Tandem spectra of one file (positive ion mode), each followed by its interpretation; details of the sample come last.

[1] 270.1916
* 86.0952		4 <C5H12N+ loss of C7H12N4O2>
* 98.0596		14 <C5H8NO+ loss of C7H16N4O>
* 120.0435		4 <C7H6NO+ loss of C5H18N4O>
* 141.1013		5 <C7H13N2O+ loss of C5H11N3O>
* 182.1672		4
* 183.1492		50 <C10H19N2O+ loss of C2H5N3O>
* 211.1434		100 <C11H19N2O2+ loss of CH5N3>
* 253.1657		6 <C12H21N4O2+ loss of NH3>
* 270.1925		22 <precursor>
Call: C12H24N5O2+; most likely C12H23N5O2 as [M+H]+. No structure assigned. Estimated probability 0.97. Retention 149 s.
Structure candidates for C12H23N5O2 [M+H]+, most likely first: cyclo(L-Leu-Arg), CC(C)CC1NC(=O)C(CCCNC(=N)N)NC1=O 0.44 | CCC(C)C1NC(=O)C(CCCNC(=N)N)NC1=O (in silico) 0.07 | none of these 0.49

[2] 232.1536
* 43.0536		23 <C3H7+ loss of C8H15NO4>
* 59.0718		15
* 85.0279		100 <C4H5O2+ loss of C7H17NO2>
* 88.9532		16
Call: The ion is C11H22NO4+. Estimated probability 1.00. Retention 156 s.

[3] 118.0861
* 46.9533		9
* 46.9858		33
* 55.0535		60 <C4H7+ loss of CH5NO2>
* 56.9652		46
* 56.9744		14
* 58.0642		65 <C3H8N+ loss of C2H4O2>
* 59.0727		100
* 62.9815		29
* 86.0963		12
* 118.0867		63 <precursor>
Call: The ion is C5H12NO2+. May be an in-source fragment. Estimated probability 1.00. Retention 158 s.

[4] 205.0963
* 115.0537		5 <C9H7+ loss of C2H6N2O2>
* 118.0650		51 <C8H8N+ (*c1c[nH]c2ccccc12)>
* 130.0653		6 <C9H8N+ indolylmethyl (quinolinium)>
* 132.0798		7 <C9H10N+ (*Cc1c[nH]c2ccccc12)>
* 142.0651		8 <C10H8N+ loss of CH5NO2>
* 143.0716		9
* 144.0808		11 <C10H10N+ loss of CH3NO2>
* 146.0606		100 <C9H8NO+ loss of C2H5NO>
* 159.0912		10 <C10H11N2+ tryptophan immonium>
* 170.0593		7 <C11H8NO+ loss of H2O + NH3>
* 188.0693		11 <C11H10NO2+ loss of NH3>
Call: C11H12N2O2, seen as [M+H]+. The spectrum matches Tryptophan, NC(Cc1c[nH]c2ccccc12)C(=O)O (MSI level 2). Retention 167 s.

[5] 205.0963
* 43.0166		4
* 70.0650		5 <C4H8N+ loss of C7H5NO2>
* 73.0213		5
* 91.0543		90 <C7H7+ loss of C4H6N2O2>
* 115.0540		61 <C9H7+ loss of C2H6N2O2>
* 116.0614		22 <C9H8+•>
* 117.0572		37 <C8H7N+•>
* 118.0651		100 <C8H8N+ loss of C3H5NO2>
* 128.0490		6 <C9H6N+ loss of C2H7NO2>
* 130.0641		21 <C9H8N+ loss of C2H5NO2>
* 132.0810		20 <C9H10N+ loss of C2H3NO2>
* 142.0652		32 <C10H8N+ loss of CH5NO2>
* 143.0730		26 <C10H9N+•>
Call: C11H13N2O2+; most likely C11H12N2O2 as [M+H]+. No structure assigned. Estimated probability 0.96. Retention 167 s.
Structure candidates for C11H12N2O2 [M+H]+, most likely first: Tryptophan, NC(Cc1c[nH]c2ccccc12)C(=O)O 0.30 | none of these 0.70

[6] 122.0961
* 51.0226		4 <C4H3+ loss of C4H9N>
* 77.0383		40 <C6H5+ loss of C2H7N>
* 79.0543		43 <C6H7+ loss of C2H5N>
* 103.0540		32
* 105.0698		100 <C8H9+ loss of NH3>
Call: Precursor ion composition C8H12N+; no structure assigned. Retention 168 s.

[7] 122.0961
* 51.0228		73 <C4H3+ loss of C4H9N>
* 77.0385		100 <C6H5+ loss of C2H7N>
* 79.0542		13 <C6H7+ loss of C2H5N>
* 103.0534		9
Call: The ion is C8H12N+. Estimated probability 0.99. Retention 168 s.

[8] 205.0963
* 117.0650		4 <C4H9N2O2+ loss of C7H4>
* 118.0650		55 <C8H8N+ (*c1c[nH]c2ccccc12)>
* 130.0645		11 <C9H8N+ indolylmethyl (quinolinium)>
* 132.0803		22 <C9H10N+ (*Cc1c[nH]c2ccccc12)>
* 142.0645		9 <C10H8N+ loss of CH5NO2>
* 143.0722		10
* 144.0803		30 <C10H10N+ loss of CH3NO2>
* 146.0602		100 <C9H8NO+ loss of C2H5NO>
* 159.0909		13 <C10H11N2+ tryptophan immonium>
* 170.0599		12 <C11H8NO+ loss of H2O + NH3>
* 188.0700		9 <C11H10NO2+ loss of NH3>
Call: C11H12N2O2, seen as [M+H]+. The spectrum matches Tryptophan, NC(Cc1c[nH]c2ccccc12)C(=O)O (MSI level 2). Retention 170 s.

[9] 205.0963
* 77.0386		14 <C6H5+ loss of C5H8N2O2>
* 90.0456		7
* 91.0543		83 <C7H7+ loss of C4H6N2O2>
* 105.0697		6 <C8H9+ loss of C3H4N2O2>
* 115.0541		85 <C9H7+ loss of C2H6N2O2>
* 116.0625		8
* 117.0575		43 <C8H7N+•>
* 118.0647		100 <C8H8N+ loss of C3H5NO2>
* 127.0541		10 <C10H7+ loss of CH6N2O2>
* 130.0654		26 <C9H8N+ loss of C2H5NO2>
* 132.0804		8 <C9H10N+ loss of C2H3NO2>
* 140.0495		5 <C10H6N+ loss of CH7NO2>
* 142.0650		17 <C10H8N+ loss of CH5NO2>
* 143.0727		30 <C10H9N+•>
* 144.0804		8 <C10H10N+ loss of CH3NO2>
Call: C11H13N2O2+; most likely C11H12N2O2 as [M+H]+. No structure assigned. Estimated probability 0.96. Retention 170 s.
Structure candidates for C11H12N2O2 [M+H]+, most likely first: Tryptophan, NC(Cc1c[nH]c2ccccc12)C(=O)O 0.30 | none of these 0.70

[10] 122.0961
* 77.0383		43 <C6H5+ loss of C2H7N>
* 79.0540		53 <C6H7+ loss of C2H5N>
* 103.0539		26
* 105.0694		100 <C8H9+ loss of NH3>
Call: Precursor ion composition C8H12N+; no structure assigned. Retention 170 s.

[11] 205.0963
* 53.0013		6 <C3HO+ loss of C8H12N2O>
* 65.0384		7 <C5H5+ loss of C6H8N2O2>
* 77.0379		15 <C6H5+ loss of C5H8N2O2>
* 89.0379		12 <C7H5+ loss of C4H8N2O2>
* 90.0451		7
* 91.0538		70 <C7H7+ loss of C4H6N2O2>
* 100.9526		7
* 104.0476		6
* 115.0540		100 <C9H7+ loss of C2H6N2O2>
* 116.0611		25 <C9H8+•>
* 117.0568		98 <C8H7N+•>
* 118.0641		93 <C8H8N+ loss of C3H5NO2>
* 130.0637		18
* 131.0726		11 <C9H9N+•>
* 131.9438		6
* 142.0631		9
* 143.0727		53 <C10H9N+•>
* 146.0600		8 <C9H8NO+ loss of C2H5NO>
Call: C11H13N2O2+; most likely C11H12N2O2 as [M+H]+. No structure assigned. Estimated probability 0.96. Retention 171 s.
Structure candidates for C11H12N2O2 [M+H]+, most likely first: Tryptophan, NC(Cc1c[nH]c2ccccc12)C(=O)O 0.30 | none of these 0.70

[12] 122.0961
* 62.9827		7
* 77.0381		33 <C6H5+ loss of C2H7N>
* 79.0539		44 <C6H7+ loss of C2H5N>
* 103.0536		28
* 105.0694		100 <C8H9+ loss of NH3>
* 122.0952		4 <precursor>
Call: Formula only (level 4): ion C8H12N+; adduct uncertain. Retention 173 s.

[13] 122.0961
* 51.0225		67 <C4H3+ loss of C4H9N>
* 62.9817		8
* 77.0384		100 <C6H5+ loss of C2H7N>
* 103.0535		11
Call: The ion is C8H12N+. Estimated probability 0.99. Retention 173 s.

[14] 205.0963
* 56.9633		8
* 74.0235		4 <C2H4NO2+ loss of C9H9N>
* 118.0642		35 <C8H8N+ (*c1c[nH]c2ccccc12)>
* 119.0681		5
* 132.0804		10 <C9H10N+ (*Cc1c[nH]c2ccccc12)>
* 143.0728		12 <C10H9N+•>
* 144.0802		21 <C10H10N+ loss of CH3NO2>
* 146.0600		100 <C9H8NO+ loss of C2H5NO>
* 170.0584		6
* 188.0715		8
Call: Tryptophan, C11H12N2O2, [M+H]+, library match (level 2). SMILES NC(Cc1c[nH]c2ccccc12)C(=O)O. Retention 173 s.

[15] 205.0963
* 44.9900		15
* 46.0280		22 <CH4NO+ loss of C10H9NO>
* 77.0368		22
* 90.0451		8
* 91.0541		94 <C7H7+ loss of C4H6N2O2>
* 91.1202		8
* 105.0433		7
* 108.9214		8
* 115.0536		100 <C9H7+ loss of C2H6N2O2>
* 117.0566		56 <C8H7N+•>
* 118.0647		73 <C8H8N+ loss of C3H5NO2>
* 127.0534		22 <C10H7+ loss of CH6N2O2>
* 130.0651		54 <C9H8N+ loss of C2H5NO2>
* 132.0817		11
* 143.0725		56 <C10H9N+•>
Call: C11H13N2O2+; most likely C11H12N2O2 as [M+H]+. No structure assigned. Estimated probability 0.92. Retention 173 s.
Structure candidates for C11H12N2O2 [M+H]+, most likely first: Tryptophan, NC(Cc1c[nH]c2ccccc12)C(=O)O 0.30 | none of these 0.70

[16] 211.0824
* 42.0328		8 <C2H4N+ loss of C6H7N3O3>
* 57.0445		11 <C2H5N2+ loss of C6H6N2O3>
* 58.0468		3
* 67.0290		5 <C3H3N2+ loss of C5H8N2O3>
* 69.0447		9 <C3H5N2+ loss of C5H6N2O3>
* 72.0442		3 <C3H6NO+ loss of C5H5N3O2>
* 97.0399		6 <C4H5N2O+ loss of C4H6N2O2>
* 97.0643		3 <C6H9O+ loss of C2H2N4O2>
* 111.0430		3 <C6H7O2+ loss of C2H4N4O>
* 126.0659		9 <C5H8N3O+ loss of C3H3NO2>
* 139.0363		4
* 142.0609		21 <C5H8N3O2+ loss of C3H3NO>
* 151.0601		3 <C6H7N4O+ loss of C2H4O2>
* 153.0528		11 <C6H7N3O2+•>
* 154.0612		48 <C6H8N3O2+ loss of C2H3NO>
* 183.0880		27 <C7H11N4O2+ loss of CO>
* 196.0595		16 <C7H8N4O3+•>
* 211.0826		100 <precursor>
Call: C8H11N4O3+; most likely C8H10N4O3 as [M+H]+. No structure assigned. Estimated probability 0.98. Retention 175 s.
Structure candidates for C8H10N4O3 [M+H]+, most likely first: 1,3,9-trimethyluric acid, Cn1c(=O)c2[nH]c(=O)n(C)c2n(C)c1=O 0.18 | 1,3,7-trimethyluric acid, Cn1c(=O)c2c(nc(O)n2C)n(C)c1=O 0.17 | 1,7,9-trimethyl-3H-purine-2,6,8-trione, Cn1c(=O)[nH]c2c(c1=O)n(C)c(=O)n2C 0.04 | none of these 0.61

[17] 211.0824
* 42.0332		76 <C2H4N+ loss of C6H7N3O3>
* 56.9645		8
* 57.0205		7
* 57.0445		100 <C2H5N2+ loss of C6H6N2O3>
* 58.0287		52 <C2H4NO+ loss of C6H7N3O2>
* 67.0290		52 <C3H3N2+ loss of C5H8N2O3>
* 68.0368		27
* 69.0443		84 <C3H5N2+ loss of C5H6N2O3>
* 71.0616		19
* 93.0319		13 <C4H3N3+•>
* 96.0555		7 <C4H6N3+ loss of C4H5NO3>
* 97.0388		7 <C4H5N2O+ loss of C4H6N2O2>
* 98.0470		7
* 111.0431		15 <C6H7O2+ loss of C2H4N4O>
* 124.0501		7 <C5H6N3O+ loss of C3H5NO2>
* 125.0338		7 <C5H5N2O2+ loss of C3H6N2O>
* 139.0358		9
* 153.0539		12
Call: C8H11N4O3+; most likely C8H10N4O3 as [M+H]+. No structure assigned. Estimated probability 0.94. Retention 175 s.
Structure candidates for C8H10N4O3 [M+H]+, most likely first: 1,3,7-trimethyluric acid, Cn1c(=O)c2c(nc(O)n2C)n(C)c1=O 0.27 | 8-methoxy-1,3-dimethyl-7H-purine-2,6-dione, COc1nc2c([nH]1)c(=O)n(C)c(=O)n2C 0.08 | 1,3,9-trimethyluric acid, Cn1c(=O)c2[nH]c(=O)n(C)c2n(C)c1=O 0.07 | 2-methoxy-1,7-dimethyl-9H-purine-6,8-dione, COc1nc2nc(O)n(C)c2c(=O)n1C (in silico) 0.03 | none of these 0.55

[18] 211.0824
* 41.0254		7
* 42.0333		65 <C2H4N+ loss of C6H7N3O3>
* 53.0125		11 <C2HN2+ loss of C6H10N2O3>
* 56.0362		12
* 57.0441		100 <C2H5N2+ loss of C6H6N2O3>
* 58.0281		39 <C2H4NO+ loss of C6H7N3O2>
* 67.0286		45 <C3H3N2+ loss of C5H8N2O3>
* 68.0363		33
* 69.0443		53 <C3H5N2+ loss of C5H6N2O3>
* 71.0601		32 <C3H7N2+ loss of C5H4N2O3>
* 93.0313		6
* 111.0419		7
* 138.0285		5 <C5H4N3O2+ loss of C3H7NO>
* 139.0378		6
* 142.0600		11 <C5H8N3O2+ loss of C3H3NO>
* 151.0604		6 <C6H7N4O+ loss of C2H4O2>
* 152.0459		5 <C6H6N3O2+ loss of C2H5NO>
* 153.0523		7
Call: The ion is C8H11N4O3+. Likely class: Imidazopyrimidines. Estimated probability 1.00. Retention 176 s.

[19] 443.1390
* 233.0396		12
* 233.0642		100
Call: No annotation. Retention 176 s.

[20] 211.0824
* 42.0335		12 <C2H4N+ loss of C6H7N3O3>
* 57.0445		14 <C2H5N2+ loss of C6H6N2O3>
* 58.0287		3 <C2H4NO+ loss of C6H7N3O2>
* 69.0449		15 <C3H5N2+ loss of C5H6N2O3>
* 97.0397		4 <C4H5N2O+ loss of C4H6N2O2>
* 98.0710		3 <C4H8N3+ loss of C4H3NO3>
* 113.0347		3 <C4H5N2O2+ loss of C4H6N2O>
* 126.0662		13 <C5H8N3O+ loss of C3H3NO2>
* 139.0376		2
* 142.0610		21 <C5H8N3O2+ loss of C3H3NO>
* 153.0532		8
* 154.0615		36 <C6H8N3O2+ loss of C2H3NO>
* 183.0878		14 <C7H11N4O2+ loss of CO>
* 196.0590		11 <C7H8N4O3+•>
* 211.0830		100 <precursor>
Call: The ion is C8H11N4O3+. Estimated probability 1.00. Retention 177 s.

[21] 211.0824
* 42.0336		82 <C2H4N+ loss of C6H7N3O3>
* 53.0130		7 <C2HN2+ loss of C6H10N2O3>
* 56.0368		15
* 57.0447		100 <C2H5N2+ loss of C6H6N2O3>
* 58.0288		46 <C2H4NO+ loss of C6H7N3O2>
* 67.0292		31 <C3H3N2+ loss of C5H8N2O3>
* 68.0368		33
* 69.0447		48 <C3H5N2+ loss of C5H6N2O3>
* 71.0604		25 <C3H7N2+ loss of C5H4N2O3>
* 72.0442		8 <C3H6NO+ loss of C5H5N3O2>
* 84.0313		9
* 93.0318		6
* 139.0377		7
* 142.0605		7 <C5H8N3O2+ loss of C3H3NO>
* 151.0618		6 <C6H7N4O+ loss of C2H4O2>
* 152.0459		6 <C6H6N3O2+ loss of C2H5NO>
* 153.0534		10
* 154.0613		5 <C6H8N3O2+ loss of C2H3NO>
Call: The ion is C8H11N4O3+. Estimated probability 1.00. Retention 177 s.

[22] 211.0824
* 42.0332		12 <C2H4N+ loss of C6H7N3O3>
* 57.0440		14 <C2H5N2+ loss of C6H6N2O3>
* 58.0282		4 <C2H4NO+ loss of C6H7N3O2>
* 67.0284		2 <C3H3N2+ loss of C5H8N2O3>
* 69.0444		19 <C3H5N2+ loss of C5H6N2O3>
* 97.0394		5 <C4H5N2O+ loss of C4H6N2O2>
* 98.0703		3 <C4H8N3+ loss of C4H3NO3>
* 113.0341		4 <C4H5N2O2+ loss of C4H6N2O>
* 126.0655		13 <C5H8N3O+ loss of C3H3NO2>
* 139.0365		2
* 142.0606		21 <C5H8N3O2+ loss of C3H3NO>
* 153.0529		9 <C6H7N3O2+•>
* 154.0609		44 <C6H8N3O2+ loss of C2H3NO>
* 183.0876		17 <C7H11N4O2+ loss of CO>
* 196.0582		12 <C7H8N4O3+•>
* 211.0826		100 <precursor>
Call: The ion is C8H11N4O3+. Estimated probability 1.00. Retention 180 s.

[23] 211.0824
* 42.0331		68 <C2H4N+ loss of C6H7N3O3>
* 53.0124		5 <C2HN2+ loss of C6H10N2O3>
* 56.0361		18
* 57.0441		100 <C2H5N2+ loss of C6H6N2O3>
* 58.0284		51 <C2H4NO+ loss of C6H7N3O2>
* 67.0286		32 <C3H3N2+ loss of C5H8N2O3>
* 68.0365		33
* 69.0443		58 <C3H5N2+ loss of C5H6N2O3>
* 71.0600		25 <C3H7N2+ loss of C5H4N2O3>
* 83.0239		7 <C3H3N2O+ loss of C5H8N2O2>
* 84.0311		5
* 93.0313		8
* 98.0468		5
* 139.0365		9
* 142.0606		6 <C5H8N3O2+ loss of C3H3NO>
* 151.0608		4 <C6H7N4O+ loss of C2H4O2>
* 153.0530		5
* 154.0603		6 <C6H8N3O2+ loss of C2H3NO>
Call: The ion is C8H11N4O3+. Estimated probability 1.00. Retention 180 s.

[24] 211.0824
* 42.0335		7 <C2H4N+ loss of C6H7N3O3>
* 57.0443		13 <C2H5N2+ loss of C6H6N2O3>
* 58.0284		4 <C2H4NO+ loss of C6H7N3O2>
* 67.0289		2 <C3H3N2+ loss of C5H8N2O3>
* 69.0447		14 <C3H5N2+ loss of C5H6N2O3>
* 71.0604		2 <C3H7N2+ loss of C5H4N2O3>
* 97.0391		5 <C4H5N2O+ loss of C4H6N2O2>
* 113.0346		5 <C4H5N2O2+ loss of C4H6N2O>
* 126.0658		10 <C5H8N3O+ loss of C3H3NO2>
* 139.0368		2
* 142.0608		22 <C5H8N3O2+ loss of C3H3NO>
* 152.0454		2 <C6H6N3O2+ loss of C2H5NO>
* 153.0530		8 <C6H7N3O2+•>
* 154.0608		36 <C6H8N3O2+ loss of C2H3NO>
* 156.0760		2 <C6H10N3O2+ loss of C2HNO>
* 183.0872		15 <C7H11N4O2+ loss of CO>
* 196.0588		12 <C7H8N4O3+•>
* 211.0824		100 <precursor>
Call: The ion is C8H11N4O3+. Estimated probability 1.00. Retention 181 s.

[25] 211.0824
* 42.0332		69 <C2H4N+ loss of C6H7N3O3>
* 44.0491		6 <C2H6N+ loss of C6H5N3O3>
* 53.0129		13 <C2HN2+ loss of C6H10N2O3>
* 56.0125		5 <C2H2NO+ loss of C6H9N3O2>
* 56.0364		22
* 57.0444		100 <C2H5N2+ loss of C6H6N2O3>
* 58.0285		45 <C2H4NO+ loss of C6H7N3O2>
* 67.0289		44 <C3H3N2+ loss of C5H8N2O3>
* 68.0364		37
* 69.0446		53 <C3H5N2+ loss of C5H6N2O3>
* 71.0603		30 <C3H7N2+ loss of C5H4N2O3>
* 72.0438		7 <C3H6NO+ loss of C5H5N3O2>
* 83.0235		5 <C3H3N2O+ loss of C5H8N2O2>
* 84.0312		6
* 85.0392		5 <C3H5N2O+ loss of C5H6N2O2>
* 139.0373		5
* 142.0610		8 <C5H8N3O2+ loss of C3H3NO>
* 153.0523		8
Call: The ion is C8H11N4O3+. Estimated probability 1.00. Retention 181 s.

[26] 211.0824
* 42.0333		11 <C2H4N+ loss of C6H7N3O3>
* 57.0439		13 <C2H5N2+ loss of C6H6N2O3>
* 58.0282		4 <C2H4NO+ loss of C6H7N3O2>
* 67.0284		4 <C3H3N2+ loss of C5H8N2O3>
* 69.0448		17 <C3H5N2+ loss of C5H6N2O3>
* 97.0390		7 <C4H5N2O+ loss of C4H6N2O2>
* 98.0716		2 <C4H8N3+ loss of C4H3NO3>
* 113.0337		4 <C4H5N2O2+ loss of C4H6N2O>
* 126.0660		14 <C5H8N3O+ loss of C3H3NO2>
* 142.0608		21 <C5H8N3O2+ loss of C3H3NO>
* 152.0455		2 <C6H6N3O2+ loss of C2H5NO>
* 153.0530		6 <C6H7N3O2+•>
* 154.0608		45 <C6H8N3O2+ loss of C2H3NO>
* 156.0753		3 <C6H10N3O2+ loss of C2HNO>
* 183.0871		18 <C7H11N4O2+ loss of CO>
* 196.0582		13 <C7H8N4O3+•>
* 211.0826		100 <precursor>
Call: The ion is C8H11N4O3+. Estimated probability 1.00. Retention 182 s.

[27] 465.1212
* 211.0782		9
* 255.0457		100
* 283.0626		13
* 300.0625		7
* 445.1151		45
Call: No confident match or formula. Retention 183 s.

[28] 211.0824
* 42.0336		19 <C2H4N+ loss of C6H7N3O3>
* 44.0138		3 <CH2NO+ loss of C7H9N3O2>
* 57.0439		18 <C2H5N2+ loss of C6H6N2O3>
* 58.0285		4 <C2H4NO+ loss of C6H7N3O2>
* 69.0445		21 <C3H5N2+ loss of C5H6N2O3>
* 82.0156		3 <C3H2N2O+•>
* 97.0396		7 <C4H5N2O+ loss of C4H6N2O2>
* 113.1057		4
* 126.0662		12 <C5H8N3O+ loss of C3H3NO2>
* 127.0494		3 <C5H7N2O2+ loss of C3H4N2O>
* 142.0617		18
* 153.0531		7 <C6H7N3O2+•>
* 154.0609		24 <C6H8N3O2+ loss of C2H3NO>
* 156.0752		3
* 183.0886		13
* 193.0727		3
* 196.0589		15 <C7H8N4O3+•>
* 211.0825		100 <precursor>
Call: C8H11N4O3+; most likely C8H10N4O3 as [M+H]+. No structure assigned. Estimated probability 0.97. Retention 185 s.
Structure candidates for C8H10N4O3 [M+H]+, most likely first: 1,3,9-trimethyluric acid, Cn1c(=O)c2[nH]c(=O)n(C)c2n(C)c1=O 0.18 | 1,3,7-trimethyluric acid, Cn1c(=O)c2c(nc(O)n2C)n(C)c1=O 0.17 | 1,7,9-trimethyl-3H-purine-2,6,8-trione, Cn1c(=O)[nH]c2c(c1=O)n(C)c(=O)n2C 0.04 | none of these 0.61

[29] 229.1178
* 41.0386		18 <C3H5+ loss of C7H12N2O4>
* 43.0175		14 <C2H3O+ loss of C8H14N2O3>
* 55.0534		16 <C4H7+ loss of C6H10N2O4>
* 57.0455		14 <C2H5N2+ loss of C8H12O4>
* 57.0698		27 <C4H9+ loss of C6H8N2O4>
* 58.0288		9 <C2H4NO+ loss of C8H13NO3>
* 67.0540		14 <C5H7+ loss of C5H10N2O4>
* 69.0695		33 <C5H9+ loss of C5H8N2O4>
* 70.0291		16 <C3H4NO+ loss of C7H13NO3>
* 84.0435		11 <C4H6NO+ loss of C6H11NO3>
* 84.0801		16 <C5H10N+ loss of C5H7NO4>
* 85.0395		100 <C3H5N2O+ loss of C7H12O3>
* 86.0957		9 <C5H12N+ loss of C5H5NO4>
* 96.0423		10
* 96.0793		10
* 113.0352		18 <C4H5N2O2+ loss of C6H12O2>
* 113.1065		10 <C6H13N2+ loss of C4H4O4>
* 151.0598		8
Call: C10H17N2O4+; most likely C10H16N2O4 as [M+H]+. No structure assigned. Estimated probability 0.95. Retention 186 s.
Structure candidates for C10H16N2O4 [M+H]+, most likely first: CC(C)CC1NC(=O)C(CC(=O)O)NC1=O 0.14 | none of these 0.86

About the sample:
Species: Aspergillus section Flavi
Instrument: Agilent Quadrupole Time-of-Flight LC/MS
Time: 7 days
Extract: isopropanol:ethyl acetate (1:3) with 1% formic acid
Medium: Czapek yeast agar (CYA)
Material: agar culture plugs
Title: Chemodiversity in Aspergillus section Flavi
